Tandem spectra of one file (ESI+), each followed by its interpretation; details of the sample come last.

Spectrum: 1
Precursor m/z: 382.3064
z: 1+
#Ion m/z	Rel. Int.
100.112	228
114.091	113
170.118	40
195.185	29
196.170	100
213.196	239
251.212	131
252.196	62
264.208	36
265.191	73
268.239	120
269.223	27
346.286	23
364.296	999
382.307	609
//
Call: Likely formula C21H39N3O3 ([M+H]+, ion C21H40N3O3+). Likely class: Lactams. Estimated probability 0.94. Elutes at 508 s.
Chance of each structure for C21H39N3O3 [M+H]+: O=C1CCCCCCCC(=O)NCCCCCC(=O)NCCCCCCN1 (in silico) 21% | none of these 79%
Annotated peaks: 100.112 = C6H14N+ | 114.091 = C6H12NO+ | 170.118 = C9H16NO2+ | 196.170 = C12H22NO+ | 213.196 = C12H25N2O+ | 251.212 = C15H27N2O+ | 252.196 = C15H26NO2+ | 265.191 = C15H25N2O2+ | 268.239 = C15H30N3O+ | 364.296 = C21H38N3O2+ loss of H2O | 382.307 = precursor

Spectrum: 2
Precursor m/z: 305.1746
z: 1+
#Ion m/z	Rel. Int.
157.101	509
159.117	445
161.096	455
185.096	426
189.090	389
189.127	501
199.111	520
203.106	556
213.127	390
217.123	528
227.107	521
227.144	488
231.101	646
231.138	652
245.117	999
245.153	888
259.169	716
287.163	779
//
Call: The ion is C18H25O4+. Estimated probability 1.00. Elutes at 761 s.
Annotated peaks: 157.101 = C12H13+ | 159.117 = C12H15+ | 161.096 = C11H13O+ | 185.096 = C13H13O+ | 189.090 = C12H13O2+ | 189.127 = C13H17O+ | 199.111 = C14H15O+ | 203.106 = C13H15O2+ | 213.127 = C15H17O+ loss of C3H8O3 | 217.123 = C14H17O2+ loss of C4H8O2 | 227.107 = C15H15O2+ loss of C3H10O2 | 227.144 = C16H19O+ loss of C2H6O3 | 231.101 = C14H15O3+ loss of C4H10O | 231.138 = C15H19O2+ loss of C3H6O2 | 245.117 = C15H17O3+ loss of C3H8O | 245.153 = C16H21O2+ loss of C2H4O2 | 259.169 = C17H23O2+ loss of CH2O2 | 287.163 = C18H23O3+ loss of H2O

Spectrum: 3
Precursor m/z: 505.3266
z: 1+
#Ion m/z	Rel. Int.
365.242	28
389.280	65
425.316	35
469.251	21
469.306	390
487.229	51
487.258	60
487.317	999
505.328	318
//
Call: The ion is C28H45N2O6+. Estimated probability 0.97. Elutes at 617 s.
Annotated peaks: 389.280 = C23H37N2O3+ | 469.306 = C28H41N2O4+ loss of 2 H2O | 487.317 = C28H43N2O5+ loss of H2O | 505.328 = precursor

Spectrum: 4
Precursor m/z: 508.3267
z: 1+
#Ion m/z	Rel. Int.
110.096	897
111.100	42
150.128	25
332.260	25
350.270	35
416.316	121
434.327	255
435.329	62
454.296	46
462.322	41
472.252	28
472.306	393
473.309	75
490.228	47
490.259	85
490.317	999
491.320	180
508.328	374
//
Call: The ion is C28H46NO7+. Estimated probability 0.99. Elutes at 527 s.
Annotated peaks: 110.096 = C7H12N+ | 416.316 = C26H42NO3+ loss of C2H4O4 | 434.327 = C26H44NO4+ loss of C2H2O3 | 454.296 = C28H40NO4+ loss of 3 H2O | 462.322 = C27H44NO5+ loss of CH2O2 | 472.306 = C28H42NO5+ loss of 2 H2O | 490.317 = C28H44NO6+ loss of H2O | 508.328 = precursor

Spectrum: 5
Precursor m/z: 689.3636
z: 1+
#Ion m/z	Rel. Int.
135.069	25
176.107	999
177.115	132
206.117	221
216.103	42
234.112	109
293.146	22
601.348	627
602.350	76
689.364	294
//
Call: No annotation. Elutes at 540 s.

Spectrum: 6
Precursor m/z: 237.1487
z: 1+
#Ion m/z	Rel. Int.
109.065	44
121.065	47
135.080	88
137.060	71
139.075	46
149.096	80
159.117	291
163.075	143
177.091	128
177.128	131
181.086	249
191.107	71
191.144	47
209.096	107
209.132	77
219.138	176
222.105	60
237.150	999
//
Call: The ion is C14H21O3+. Estimated probability 1.00. Elutes at 558 s.
Annotated peaks: 109.065 = C7H9O+ | 121.065 = C8H9O+ | 135.080 = C9H11O+ | 137.060 = C8H9O2+ | 139.075 = C8H11O2+ loss of C6H10O | 149.096 = C10H13O+ loss of C4H8O2 | 159.117 = C12H15+ loss of C2H6O3 | 163.075 = C10H11O2+ loss of C4H10O | 177.091 = C11H13O2+ loss of C3H8O | 177.128 = C12H17O+ loss of C2H4O2 | 181.086 = C10H13O3+ loss of C4H8 | 191.107 = C12H15O2+ loss of C2H6O | 191.144 = C13H19O+ loss of CH2O2 | 219.138 = C14H19O2+ loss of H2O | 237.150 = precursor

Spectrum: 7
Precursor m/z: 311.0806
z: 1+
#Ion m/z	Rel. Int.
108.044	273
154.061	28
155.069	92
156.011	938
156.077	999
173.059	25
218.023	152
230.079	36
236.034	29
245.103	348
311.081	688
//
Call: [M+H]+ of Sulfadimethoxine (C12H14N4O4S); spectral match. COc1cc(NS(=O)(=O)c2ccc(N)cc2)nc(OC)n1. Elutes at 515 s.
Annotated peaks: 108.044 = C6H6NO+ | 154.061 = C6H8N3O2+ (*Nc1cc(OC)nc(OC)n1) | 156.011 = C6H6NO2S+ (*S(=O)(=O)c1ccc(N)cc1) | 156.077 = C6H10N3O2+ (*Nc1cc(OC)nc(OC)n1) | 218.023 = C6H8N3O4S+ (*S(=O)(=O)Nc1cc(OC)nc(OC)n1) | 245.103 = C12H13N4O2+ loss of H2O2S | 311.081 = precursor

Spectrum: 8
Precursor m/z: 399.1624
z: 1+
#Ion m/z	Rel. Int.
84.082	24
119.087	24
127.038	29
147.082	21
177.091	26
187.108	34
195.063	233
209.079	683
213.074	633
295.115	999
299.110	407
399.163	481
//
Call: Likely formula C17H28O9 ([M+Na]+, ion C17H28NaO9+). Estimated probability 0.98. Elutes at 713 s.
Chance of each structure for C17H28O9 [M+Na]+: COC(=O)CC(C)OC(=O)CC(C)OC(=O)CC(C)OC(=O)CC(C)O (in silico) 20% | none of these 80%
Annotated peaks: 195.063 = C8H12NaO4+ | 209.079 = C9H14NaO4+ | 213.074 = C8H14NaO5+ | 295.115 = C13H20NaO6+ | 299.110 = C12H20NaO7+ | 399.163 = precursor

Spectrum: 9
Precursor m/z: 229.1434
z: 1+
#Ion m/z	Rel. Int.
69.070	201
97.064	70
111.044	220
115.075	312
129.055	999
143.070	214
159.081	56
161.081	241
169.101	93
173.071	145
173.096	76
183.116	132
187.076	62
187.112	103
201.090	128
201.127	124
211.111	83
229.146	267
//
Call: The ion is C12H21O4+. Estimated probability 0.99. Elutes at 635 s.
Chance of each structure for C12H20O4 [M+H]+: 1,7-dioxacyclotetradecane-8,14-dione, O=C1CCCCCC(=O)OCCCCCO1 8% | C=CCCCOC(=O)CCCCCC(=O)O (in silico) 4% | none of these 88%
Annotated peaks: 69.070 = C5H9+ | 97.064 = C6H9O+ | 111.044 = C6H7O2+ | 115.075 = C6H11O2+ | 129.055 = C6H9O3+ | 143.070 = C7H11O3+ loss of C5H10O | 159.081 = C11H11O+ loss of CH10O3 | 161.081 = C7H13O4+ loss of C5H8

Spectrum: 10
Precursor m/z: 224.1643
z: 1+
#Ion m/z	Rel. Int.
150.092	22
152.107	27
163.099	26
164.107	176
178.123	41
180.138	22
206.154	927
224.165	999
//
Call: Likely formula C13H21NO2 ([M+H]+, ion C13H22NO2+). Estimated probability 0.86. Elutes at 759 s.
Annotated peaks: 164.107 = C10H14NO+ loss of C3H8O | 178.123 = C11H16NO+ loss of C2H6O | 206.154 = C13H20NO+ loss of H2O | 224.165 = precursor

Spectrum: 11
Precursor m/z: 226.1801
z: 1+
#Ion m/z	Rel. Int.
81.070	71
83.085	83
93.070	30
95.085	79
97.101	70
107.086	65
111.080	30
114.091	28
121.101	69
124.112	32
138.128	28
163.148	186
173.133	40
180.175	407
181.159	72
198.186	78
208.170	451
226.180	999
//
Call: The ion is C13H24NO2+. Estimated probability 0.99. Elutes at 705 s.
Annotated peaks: 81.070 = C6H9+ | 83.085 = C6H11+ | 93.070 = C7H9+ | 95.085 = C7H11+ | 97.101 = C7H13+ | 107.086 = C8H11+ | 111.080 = C7H11O+ | 114.091 = C6H12NO+ | 121.101 = C9H13+ | 124.112 = C8H14N+ | 138.128 = C9H16N+ loss of C4H8O2 | 163.148 = C12H19+ loss of CH5NO2 | 173.133 = C13H17+ loss of 2 H2O + NH3 | 180.175 = C12H22N+ loss of CH2O2 | 181.159 = C12H21O+ loss of CH3NO | 198.186 = C12H24NO+ loss of CO | 208.170 = C13H22NO+ loss of H2O | 226.180 = precursor

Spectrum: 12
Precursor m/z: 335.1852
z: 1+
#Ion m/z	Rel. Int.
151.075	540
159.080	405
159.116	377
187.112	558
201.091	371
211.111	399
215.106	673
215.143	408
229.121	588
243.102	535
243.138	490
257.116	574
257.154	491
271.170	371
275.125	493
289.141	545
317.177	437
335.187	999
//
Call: The ion is C19H27O5+. Estimated probability 0.99. Elutes at 718 s.
Annotated peaks: 151.075 = C9H11O2+ | 159.080 = C11H11O+ | 159.116 = C12H15+ | 187.112 = C13H15O+ | 201.091 = C13H13O2+ | 215.106 = C14H15O2+ | 215.143 = C15H19O+ | 243.138 = C16H19O2+ loss of C3H8O3 | 257.116 = C16H17O3+ loss of C3H10O2 | 257.154 = C17H21O2+ loss of C2H6O3 | 271.170 = C18H23O2+ loss of CH2O2 + H2O | 335.187 = precursor

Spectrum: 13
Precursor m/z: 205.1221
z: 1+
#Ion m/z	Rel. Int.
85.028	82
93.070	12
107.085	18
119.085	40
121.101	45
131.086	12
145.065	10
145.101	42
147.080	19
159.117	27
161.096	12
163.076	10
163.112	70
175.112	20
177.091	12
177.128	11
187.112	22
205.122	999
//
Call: The ion is C13H17O2+. Estimated probability 1.00. Elutes at 731 s.
Annotated peaks: 85.028 = C4H5O2+ | 93.070 = C7H9+ | 107.085 = C8H11+ loss of C5H6O2 | 119.085 = C9H11+ loss of C4H6O2 | 121.101 = C9H13+ loss of C4H4O2 | 131.086 = C10H11+ loss of C3H6O2 | 145.065 = C10H9O+ loss of C3H8O | 145.101 = C11H13+ loss of C2H4O2 | 147.080 = C10H11O+ loss of C3H6O | 159.117 = C12H15+ loss of CH2O2 | 161.096 = C11H13O+ loss of C2H4O | 163.076 = C10H11O2+ loss of C3H6 | 163.112 = C11H15O+ loss of C2H2O | 175.112 = C12H15O+ loss of CH2O | 177.091 = C11H13O2+ loss of C2H4 | 177.128 = C12H17O+ loss of CO | 187.112 = C13H15O+ loss of H2O | 205.122 = precursor

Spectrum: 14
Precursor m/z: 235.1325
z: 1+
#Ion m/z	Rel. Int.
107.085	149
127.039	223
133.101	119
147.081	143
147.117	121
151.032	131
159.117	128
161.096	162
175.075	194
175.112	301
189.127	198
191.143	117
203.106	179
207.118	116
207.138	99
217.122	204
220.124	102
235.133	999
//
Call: The ion is C14H19O3+. Estimated probability 1.00. Elutes at 728 s.
Annotated peaks: 107.085 = C8H11+ | 127.039 = C6H7O3+ | 133.101 = C10H13+ | 147.081 = C10H11O+ loss of C4H8O2 | 147.117 = C11H15+ loss of C3H4O3 | 159.117 = C12H15+ loss of C2H4O3 | 161.096 = C11H13O+ loss of C3H6O2 | 175.075 = C11H11O2+ loss of C3H8O | 175.112 = C12H15O+ loss of C2H4O2 | 189.127 = C13H17O+ loss of CH2O2 | 191.143 = C13H19O+ loss of CO2 | 203.106 = C13H15O2+ loss of CH4O | 207.138 = C13H19O2+ loss of CO | 217.122 = C14H17O2+ loss of H2O | 235.133 = precursor

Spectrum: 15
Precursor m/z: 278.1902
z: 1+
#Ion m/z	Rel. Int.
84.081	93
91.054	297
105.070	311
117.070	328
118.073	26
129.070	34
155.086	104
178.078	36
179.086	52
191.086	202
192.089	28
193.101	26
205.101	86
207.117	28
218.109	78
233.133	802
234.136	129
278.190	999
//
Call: Neutral formula C20H23N ([M+H]+); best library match Amitriptyline, SMILES CN(C)CCC=C1c2ccccc2CCc2ccccc21. Elutes at 608 s.
Annotated peaks: 84.081 = C5H10N+ | 91.054 = C7H7+ benzyl/tropylium | 105.070 = C8H9+ | 117.070 = C9H9+ | 129.070 = C10H9+ | 155.086 = C12H11+ | 179.086 = C14H11+ loss of C6H13N | 191.086 = C15H11+ loss of C5H13N | 193.101 = C15H13+ loss of C5H11N | 205.101 = C16H13+ (*C=C1c2ccccc2CCc2ccccc21) | 207.117 = C16H15+ (*C=C1c2ccccc2CCc2ccccc21) | 233.133 = C18H17+ loss of C2H7N | 278.190 = precursor

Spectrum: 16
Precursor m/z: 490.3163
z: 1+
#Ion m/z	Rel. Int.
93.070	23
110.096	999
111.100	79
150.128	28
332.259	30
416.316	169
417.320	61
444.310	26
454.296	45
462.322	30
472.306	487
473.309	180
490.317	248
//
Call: Ion formula probably C28H44NO6+. Estimated probability 0.62. Elutes at 576 s.
Annotated peaks: 110.096 = C7H12N+ | 416.316 = C26H42NO3+ loss of C2H2O3 | 454.296 = C28H40NO4+ loss of 2 H2O | 472.306 = C28H42NO5+ loss of H2O | 490.317 = precursor

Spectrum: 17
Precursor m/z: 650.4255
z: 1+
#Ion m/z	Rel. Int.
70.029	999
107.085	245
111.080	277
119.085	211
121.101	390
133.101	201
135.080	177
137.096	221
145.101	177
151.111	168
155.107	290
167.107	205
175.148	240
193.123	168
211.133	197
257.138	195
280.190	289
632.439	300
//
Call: The ion is C36H60NO9+. Estimated probability 0.93. Elutes at 743 s.
Annotated peaks: 70.029 = C3H4NO+ | 107.085 = C8H11+ | 111.080 = C7H11O+ | 119.085 = C9H11+ | 121.101 = C9H13+ | 133.101 = C10H13+ | 135.080 = C9H11O+ | 137.096 = C9H13O+ | 145.101 = C11H13+ | 151.111 = C10H15O+ | 155.107 = C9H15O2+ | 167.107 = C10H15O2+ | 175.148 = C13H19+ | 211.133 = C12H19O3+ | 257.138 = C13H21O5+ | 280.190 = C16H26NO3+

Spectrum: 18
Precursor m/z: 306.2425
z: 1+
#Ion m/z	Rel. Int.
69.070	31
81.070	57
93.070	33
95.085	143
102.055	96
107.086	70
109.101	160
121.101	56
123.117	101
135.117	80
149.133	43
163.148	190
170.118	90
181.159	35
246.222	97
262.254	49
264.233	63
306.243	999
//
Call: The ion is C19H32NO2+. Estimated probability 0.99. Elutes at 509 s.
Annotated peaks: 69.070 = C5H9+ | 81.070 = C6H9+ | 93.070 = C7H9+ | 95.085 = C7H11+ | 102.055 = C4H8NO2+ | 107.086 = C8H11+ | 109.101 = C8H13+ | 121.101 = C9H13+ | 123.117 = C9H15+ | 135.117 = C10H15+ | 149.133 = C11H17+ | 163.148 = C12H19+ | 170.118 = C9H16NO2+ | 181.159 = C12H21O+ | 246.222 = C17H28N+ loss of C2H4O2 | 262.254 = C18H32N+ loss of CO2 | 264.233 = C17H30NO+ loss of C2H2O | 306.243 = precursor

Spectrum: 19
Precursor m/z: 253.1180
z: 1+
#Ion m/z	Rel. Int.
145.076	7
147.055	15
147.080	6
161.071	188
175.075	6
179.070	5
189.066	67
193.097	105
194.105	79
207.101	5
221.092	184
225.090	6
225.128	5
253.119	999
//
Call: Likely formula C12H16N2O4 ([M+H]+, ion C12H17N2O4+). Estimated probability 0.98. Elutes at 498 s.
Chance of each structure for C12H16N2O4 [M+H]+: methyl 3-[5-(3-methoxy-3-oxopropyl)pyrazin-2-yl]propanoate, COC(=O)CCc1cnc(CCC(=O)OC)cn1 11% | none of these 89%
Annotated peaks: 147.055 = C8H7N2O+ | 161.071 = C9H9N2O+ loss of C3H8O3 | 189.066 = C10H9N2O2+ loss of C2H8O2 | 193.097 = C10H13N2O2+ loss of C2H4O2 | 194.105 = C10H14N2O2+• | 221.092 = C11H13N2O3+ loss of CH4O | 253.119 = precursor

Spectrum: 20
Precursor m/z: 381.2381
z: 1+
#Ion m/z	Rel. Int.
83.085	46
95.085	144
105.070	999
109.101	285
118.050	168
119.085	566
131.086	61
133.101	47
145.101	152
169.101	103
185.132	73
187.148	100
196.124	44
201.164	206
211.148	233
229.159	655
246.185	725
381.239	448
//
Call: C20H33N2O5+ fits the precursor and fragments; [M+H]+ of C20H32N2O5. Structure not assigned. Elutes at 476 s.
Annotated peaks: 83.085 = C6H11+ | 95.085 = C7H11+ | 105.070 = C8H9+ | 109.101 = C8H13+ | 118.050 = C4H8NO3+ | 119.085 = C9H11+ | 131.086 = C10H11+ | 133.101 = C10H13+ | 145.101 = C11H13+ | 169.101 = C13H13+ | 185.132 = C14H17+ | 187.148 = C14H19+ | 201.164 = C15H21+ | 229.159 = C16H21O+ | 246.185 = C16H24NO+ | 381.239 = precursor

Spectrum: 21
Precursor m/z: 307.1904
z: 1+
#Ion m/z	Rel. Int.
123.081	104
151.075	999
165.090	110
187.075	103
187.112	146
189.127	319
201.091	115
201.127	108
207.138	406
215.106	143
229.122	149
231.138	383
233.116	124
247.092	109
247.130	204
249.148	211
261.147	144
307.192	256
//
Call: The ion is C18H27O4+. Estimated probability 0.98. Elutes at 666 s.
Annotated peaks: 123.081 = C8H11O+ | 151.075 = C9H11O2+ | 187.112 = C13H15O+ | 189.127 = C13H17O+ | 201.127 = C14H17O+ | 207.138 = C13H19O2+ | 229.122 = C15H17O2+ loss of C3H10O2 | 231.138 = C15H19O2+ loss of C3H8O2 | 233.116 = C14H17O3+ loss of C4H10O | 249.148 = C15H21O3+ loss of C3H6O | 307.192 = precursor

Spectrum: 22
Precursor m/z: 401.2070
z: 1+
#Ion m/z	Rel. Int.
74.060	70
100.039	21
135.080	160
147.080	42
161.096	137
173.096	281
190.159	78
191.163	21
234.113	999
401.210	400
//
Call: Likely formula C22H28N2O5 ([M+H]+, ion C22H29N2O5+). Estimated probability 0.88. Elutes at 521 s.
Chance of each structure for C22H28N2O5 [M+H]+: CC(Cc1ccc(OCC2CNC(=O)O2)cc1)NCC(O)COc1ccccc1 (in silico) 20% | none of these 80%
Annotated peaks: 74.060 = C3H8NO+ | 135.080 = C9H11O+ | 147.080 = C10H11O+ | 161.096 = C11H13O+ | 173.096 = C12H13O+ | 190.159 = C13H20N+ | 234.113 = C13H16NO3+ | 401.210 = precursor

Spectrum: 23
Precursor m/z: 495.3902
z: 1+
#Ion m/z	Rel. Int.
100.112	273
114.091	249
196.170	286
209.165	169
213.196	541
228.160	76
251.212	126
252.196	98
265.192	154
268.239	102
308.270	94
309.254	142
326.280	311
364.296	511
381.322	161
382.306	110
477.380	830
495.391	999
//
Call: Likely formula C27H50N4O4 ([M+H]+, ion C27H51N4O4+). Likely class: Lactams. Estimated probability 0.88. Elutes at 547 s.
Annotated peaks: 100.112 = C6H14N+ | 114.091 = C6H12NO+ | 196.170 = C12H22NO+ | 209.165 = C12H21N2O+ | 213.196 = C12H25N2O+ | 228.160 = C12H22NO3+ | 251.212 = C15H27N2O+ | 252.196 = C15H26NO2+ | 268.239 = C15H30N3O+ | 308.270 = C18H34N3O+ | 309.254 = C18H33N2O2+ | 326.280 = C18H36N3O2+ | 364.296 = C21H38N3O2+ | 381.322 = C21H41N4O2+ | 382.306 = C21H40N3O3+ | 477.380 = C27H49N4O3+ loss of H2O | 495.391 = precursor

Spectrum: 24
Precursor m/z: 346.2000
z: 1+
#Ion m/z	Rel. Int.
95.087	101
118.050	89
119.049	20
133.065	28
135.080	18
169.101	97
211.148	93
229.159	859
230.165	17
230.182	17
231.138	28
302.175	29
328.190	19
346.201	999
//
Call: The ion is C20H28NO4+. Estimated probability 1.00. Elutes at 610 s.
Annotated peaks: 118.050 = C4H8NO3+ | 169.101 = C13H13+ | 211.148 = C16H19+ | 229.159 = C16H21O+ | 346.201 = precursor

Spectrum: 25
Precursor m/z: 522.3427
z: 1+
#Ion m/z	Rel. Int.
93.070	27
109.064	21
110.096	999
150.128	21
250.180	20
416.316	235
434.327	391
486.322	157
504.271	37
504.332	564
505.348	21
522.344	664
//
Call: The ion is C29H48NO7+. Estimated probability 0.99. Elutes at 579 s.
Annotated peaks: 110.096 = C7H12N+ | 416.316 = C26H42NO3+ | 434.327 = C26H44NO4+ loss of C3H4O3 | 486.322 = C29H44NO5+ loss of 2 H2O | 504.332 = C29H46NO6+ loss of H2O | 522.344 = precursor

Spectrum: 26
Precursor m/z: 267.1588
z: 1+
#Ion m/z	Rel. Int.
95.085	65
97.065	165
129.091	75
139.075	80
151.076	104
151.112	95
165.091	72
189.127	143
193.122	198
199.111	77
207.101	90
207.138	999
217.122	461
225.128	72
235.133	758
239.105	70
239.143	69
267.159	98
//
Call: Likely formula C15H22O4 ([M+H]+, ion C15H23O4+). Estimated probability 0.81. Elutes at 731 s.
Annotated peaks: 95.085 = C7H11+ | 97.065 = C6H9O+ | 129.091 = C7H13O2+ | 139.075 = C8H11O2+ | 151.076 = C9H11O2+ | 151.112 = C10H15O+ | 165.091 = C10H13O2+ | 189.127 = C13H17O+ loss of C2H6O3 | 193.122 = C12H17O2+ loss of C3H6O2 | 199.111 = C14H15O+ loss of CH8O3 | 207.101 = C12H15O3+ loss of C3H8O | 207.138 = C13H19O2+ loss of C2H4O2 | 217.122 = C14H17O2+ loss of CH6O2 | 235.133 = C14H19O3+ loss of CH4O | 267.159 = precursor

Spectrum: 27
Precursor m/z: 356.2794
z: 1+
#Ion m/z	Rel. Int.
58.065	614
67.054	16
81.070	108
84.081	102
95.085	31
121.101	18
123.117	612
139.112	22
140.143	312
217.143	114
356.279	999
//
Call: The ion is C20H38NO4+. Estimated probability 1.00. Elutes at 641 s.
Annotated peaks: 58.065 = C3H8N+ | 81.070 = C6H9+ | 84.081 = C5H10N+ | 95.085 = C7H11+ | 123.117 = C9H15+ | 140.143 = C9H18N+ | 217.143 = C11H21O4+ | 356.279 = precursor

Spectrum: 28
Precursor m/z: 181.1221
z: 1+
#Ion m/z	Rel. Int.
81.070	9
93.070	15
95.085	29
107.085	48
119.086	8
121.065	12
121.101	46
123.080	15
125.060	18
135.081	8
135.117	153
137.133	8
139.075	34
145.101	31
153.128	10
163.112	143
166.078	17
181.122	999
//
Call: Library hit: Dihydroactinidiolide; C11H16O2; [M+H]+; CC1(C)CCCC2(C)OC(=O)C=C12. Elutes at 711 s.
Annotated peaks: 81.070 = C6H9+ | 93.070 = C7H9+ loss of C4H8O2 | 95.085 = C7H11+ loss of C4H6O2 | 107.085 = C8H11+ loss of C3H6O2 | 119.086 = C9H11+ loss of C2H6O2 | 121.101 = C9H13+ loss of C2H4O2 | 123.080 = C8H11O+ loss of C3H6O | 125.060 = C7H9O2+ loss of C4H8 | 135.117 = C10H15+ loss of CH2O2 | 137.133 = C10H17+ loss of CO2 | 139.075 = C8H11O2+ loss of C3H6 | 145.101 = C11H13+ loss of 2 H2O | 153.128 = C10H17O+ loss of CO | 163.112 = C11H15O+ loss of H2O | 181.122 = precursor

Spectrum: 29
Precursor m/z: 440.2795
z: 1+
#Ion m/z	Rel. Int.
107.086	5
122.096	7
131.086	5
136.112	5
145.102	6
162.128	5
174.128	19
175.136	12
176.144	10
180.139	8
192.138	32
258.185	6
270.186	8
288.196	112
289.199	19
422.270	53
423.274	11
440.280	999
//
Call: The ion is C27H38NO4+. Estimated probability 0.93. Elutes at 573 s.
Annotated peaks: 107.086 = C8H11+ | 122.096 = C8H12N+ | 131.086 = C10H11+ | 136.112 = C9H14N+ | 145.102 = C11H13+ | 162.128 = C11H16N+ | 174.128 = C12H16N+ | 175.136 = C12H17N+• | 176.144 = C12H18N+ | 180.139 = C11H18NO+ | 192.138 = C12H18NO+ | 258.185 = C17H24NO+ | 270.186 = C18H24NO+ | 288.196 = C18H26NO2+ | 422.270 = C27H36NO3+ loss of H2O | 440.280 = precursor

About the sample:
Source given for the study: environmental samples
MS platform: Q Exactive
Study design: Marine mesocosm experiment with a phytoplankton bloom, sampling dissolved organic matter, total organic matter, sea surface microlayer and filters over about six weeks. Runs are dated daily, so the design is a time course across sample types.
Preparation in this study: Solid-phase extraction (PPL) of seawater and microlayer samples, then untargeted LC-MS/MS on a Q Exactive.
Setting: seaspray mesocosm
Material: total organic matter
Extract: solid-phase extraction (PPL)
Dataset: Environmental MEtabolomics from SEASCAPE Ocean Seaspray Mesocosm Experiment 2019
